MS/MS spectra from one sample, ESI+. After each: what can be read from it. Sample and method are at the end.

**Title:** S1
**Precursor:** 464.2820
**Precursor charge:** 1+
464.288,32.2
339.262,33.3
321.260,31.1 [C21H37S+]
255.140,33.0 [C14H23O2S+]
215.181,46.7 [C13H27S+]
201.167,100.0 [C12H25S+]
161.134,27.2 [C9H21S+]
159.113,37.6
149.092,37.1
147.116,37.4 [C11H15+]
145.100,33.5 [C11H13+]
135.118,29.7
131.085,26.1 [C10H11+]
126.022,68.1 [C2H8NO3S+]
Annotation: Composition C26H42NO4S+; not identified further. (p = 0.99). Retention time: 2.4 min.

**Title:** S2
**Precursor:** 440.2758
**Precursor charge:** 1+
278.187,6.6 [C13H29NO3P+]
257.212,8.5
235.137,6.2
213.069,5.5
211.183,6.8
199.986,6.6
184.073,100.0 [C5H15NO4P+]
181.021,5.5
145.101,10.8 [C11H13+]
124.998,16.0
123.045,6.2
104.107,27.6 [C5H14NO+]
95.088,5.3
84.083,5.5
Annotation: Level 3: LPC 12:0 | C20H42NO7P | [M+H]+. Retention time: 2.7 min.

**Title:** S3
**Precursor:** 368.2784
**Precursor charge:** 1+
368.278,71.5 [C21H38NO4+ (precursor)]
190.165,11.5
189.163,19.4 [C14H21+]
163.147,11.1 [C12H19+]
144.101,45.3 [C7H14NO2+]
133.100,15.1 [C10H13+]
129.080,13.1
123.118,16.1
119.086,11.1 [C9H11+]
109.098,25.3
95.083,14.8
91.055,10.4 [C7H7+]
85.028,100.0 [C4H5O2+]
81.071,12.9
Annotation: Composition C21H38NO4+; not identified further. Class: Fatty Acyls. (p = 1.00). Retention time: 2.9 min.

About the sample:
Sample origin: Mus musculus
Mass spectrometer: impact
Material: feces
Genotype: ApoE knockout
Dataset: ApoE-Knockout Mice Hypoxia Antibiotics
